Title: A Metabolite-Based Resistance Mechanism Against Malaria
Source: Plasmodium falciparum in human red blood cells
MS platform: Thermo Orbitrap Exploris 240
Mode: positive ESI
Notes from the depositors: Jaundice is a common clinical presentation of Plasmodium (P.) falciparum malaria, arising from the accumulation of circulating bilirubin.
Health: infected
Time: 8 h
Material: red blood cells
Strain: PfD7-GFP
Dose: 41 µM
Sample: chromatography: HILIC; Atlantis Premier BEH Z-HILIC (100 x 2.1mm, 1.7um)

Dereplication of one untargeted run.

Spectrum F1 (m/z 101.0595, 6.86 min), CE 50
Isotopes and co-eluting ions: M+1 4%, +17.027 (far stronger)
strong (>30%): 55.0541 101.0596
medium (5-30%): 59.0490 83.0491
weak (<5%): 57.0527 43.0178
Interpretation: Ion formula C5H9O2+; adduct and structure open.
Annotated peaks: 55.0541 = C4H7+ (CH2O2 lost) | 59.0490 = C3H7O+ (C2H2O lost) | 83.0491 = C5H7O+ (H2O lost) | 101.0596 = precursor

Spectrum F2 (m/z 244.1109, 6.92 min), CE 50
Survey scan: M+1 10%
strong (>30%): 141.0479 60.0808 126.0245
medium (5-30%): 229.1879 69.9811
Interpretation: Ion formula C10H18N3O2S+; adduct and structure open.
Possible structures for C10H17N3O2S [M+H]+ (probability): S-methyl-ergothioneine, CSc1ncc(CC(C(=O)[O-])[N+](C)(C)C)[nH]1, p=0.46 | not listed, p=0.54
Annotated peaks: 60.0808 = C3H10N+ (C7H8N2O2S lost) | 126.0245 = C5H6N2S+• | 141.0479 = C6H9N2S+ (C4H9NO2 lost)

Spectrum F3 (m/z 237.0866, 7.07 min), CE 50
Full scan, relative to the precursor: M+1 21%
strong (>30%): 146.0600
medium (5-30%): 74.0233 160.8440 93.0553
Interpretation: Ion formula C11H13N2O4+; adduct and structure open.
Possible structures for C11H12N2O4 [M+H]+ (probability): Formylkynurenine, NC(CC(=O)c1ccccc1NC=O)C(=O)O, p=0.37 | 2-amino-3-[(3S)-3-hydroperoxyindol-3-yl]propanoic acid, NC(CC1(OO)C=Nc2ccccc21)C(=O)O, p=0.07 | 3-(3-hydroxy-2-oxo-2,3-dihydro-1H-indol-3-yl)-alanine, NC(CC1(O)C(=O)Nc2ccccc21)C(=O)O, p=0.04 | not listed, p=0.52
Annotated peaks: 74.0233 = C2H4NO2+ (C9H9NO2 lost) | 93.0553 = C3H9O3+ (C8H4N2O lost) | 146.0600 = C9H8NO+ (C2H5NO3 lost)

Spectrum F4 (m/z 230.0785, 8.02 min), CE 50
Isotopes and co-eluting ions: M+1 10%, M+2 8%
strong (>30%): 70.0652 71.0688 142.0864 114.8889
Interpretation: Ion formula C8H17KNO4+; adduct and structure open. Another ion of the same compound would help confirm this.
Annotated peaks: 70.0652 = C4H8N+ (C4H9KO4 lost) | 142.0864 = C7H12NO2+ (CH5KO2 lost)

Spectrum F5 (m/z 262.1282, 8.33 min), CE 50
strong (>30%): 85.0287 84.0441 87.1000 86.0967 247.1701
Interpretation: Ion formula C11H20NO6+; adduct and structure open.
Possible structures for C11H19NO6 [M+H]+ (probability): Leucinopine, CC(C)CC(NC(CCC(=O)O)C(=O)O)C(=O)O, p=0.15 | not listed, p=0.85
Annotated peaks: 84.0441 = C4H6NO+ (C7H14O5 lost) | 85.0287 = C4H5O2+ (C7H15NO4 lost) | 86.0967 = C5H12N+ (C6H8O6 lost)

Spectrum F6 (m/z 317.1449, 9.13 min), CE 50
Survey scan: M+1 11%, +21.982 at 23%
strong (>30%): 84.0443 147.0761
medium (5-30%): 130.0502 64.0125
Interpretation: Ion formula C12H21N4O6+; adduct and structure open.
Possible structures for C12H20N4O6 [M+H]+ (probability): CC(=O)NC(CCC(N)=O)C(=O)NC(CCC(N)=O)C(=O)O, p=0.15 | not listed, p=0.85
Annotated peaks: 84.0443 = C4H6NO+ | 130.0502 = C5H8NO3+ (C7H13N3O3 lost) | 147.0761 = C5H11N2O3+ (C7H10N2O3 lost)

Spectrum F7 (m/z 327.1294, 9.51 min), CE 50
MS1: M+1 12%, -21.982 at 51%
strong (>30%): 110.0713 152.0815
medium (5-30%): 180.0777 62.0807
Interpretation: Ion C13H19N4O6+, likely [M+H]+ of C13H18N4O6; structure open. Likely class: Carboxylic acids and derivatives.
Possible structures for C13H18N4O6 [M+H]+ (probability): CC(=O)NC(Cc1cnc[nH]1)C(=O)NC(CCC(=O)O)C(=O)O (in silico), p=0.14 | not listed, p=0.86
Annotated peaks: 110.0713 = C5H8N3+ | 152.0815 = C7H10N3O+ (C6H9NO5 lost) | 180.0777 = C10H12O3+•

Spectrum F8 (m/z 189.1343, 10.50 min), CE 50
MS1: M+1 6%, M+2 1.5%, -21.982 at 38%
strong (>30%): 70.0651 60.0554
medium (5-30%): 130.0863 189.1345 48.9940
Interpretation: Ion C7H17N4O2+, likely [M+H]+ of C7H16N4O2; structure open. Likely class: Carboxylic acids and derivatives.
Possible structures for C7H16N4O2 [M+H]+ (probability): Arginine methyl ester, COC(=O)C(N)CCCN=C(N)N, p=0.23 | not listed, p=0.77
Annotated peaks: 70.0651 = C4H8N+ (C3H9N3O2 lost) | 130.0863 = C6H12NO2+ (CH5N3 lost) | 189.1345 = precursor

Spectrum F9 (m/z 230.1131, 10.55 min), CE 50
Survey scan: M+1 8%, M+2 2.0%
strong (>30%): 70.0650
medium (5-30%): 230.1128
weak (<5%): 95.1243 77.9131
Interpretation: Ion formula C9H16N3O4+; adduct and structure open. Likely class: Carboxylic acids and derivatives.
Possible structures for C9H15N3O4 [M+H]+ (probability): Pro-Gly-Gly, O=C(O)CNC(=O)CNC(=O)C1CCCN1, p=0.28 | not listed, p=0.72
Annotated peaks: 70.0650 = C4H8N+ (C5H8N2O4 lost) | 230.1128 = precursor

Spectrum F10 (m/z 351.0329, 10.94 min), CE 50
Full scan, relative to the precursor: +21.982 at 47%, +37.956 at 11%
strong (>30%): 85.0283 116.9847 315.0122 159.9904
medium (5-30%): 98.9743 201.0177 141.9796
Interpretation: Ion C9H12N4O9P+; neutral C9H11N4O9P, RDBE 7; structure open.
Annotated peaks: 85.0283 = C4H5O2+ | 159.9904 = C3H3N3O3P+ (C6H9NO6 lost) | 201.0177 = C5H6N4O3P+ (C4H6O6 lost) | 315.0122 = C9H8N4O7P+ (2 H2O lost)

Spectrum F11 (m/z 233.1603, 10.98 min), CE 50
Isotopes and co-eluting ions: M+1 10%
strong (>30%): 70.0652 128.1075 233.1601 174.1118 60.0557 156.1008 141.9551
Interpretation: Ion C9H21N4O3+, likely [M+H]+ of C9H20N4O3; structure open. Likely class: Carboxylic acids and derivatives.
Annotated peaks: 70.0652 = C4H8N+ (C5H13N3O3 lost) | 128.1075 = C7H14NO+ (C2H7N3O2 lost) | 156.1008 = C8H14NO2+ (CH7N3O lost) | 174.1118 = C8H16NO3+ (CH5N3 lost) | 233.1601 = precursor

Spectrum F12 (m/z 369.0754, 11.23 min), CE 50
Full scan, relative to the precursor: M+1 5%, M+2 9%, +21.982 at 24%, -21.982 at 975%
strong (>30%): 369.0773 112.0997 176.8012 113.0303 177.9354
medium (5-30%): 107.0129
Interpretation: Ion C10H22N2NaO7S2+, likely [M+Na]+ of C10H22N2O7S2; structure open. Another ion of the same compound would help confirm this.
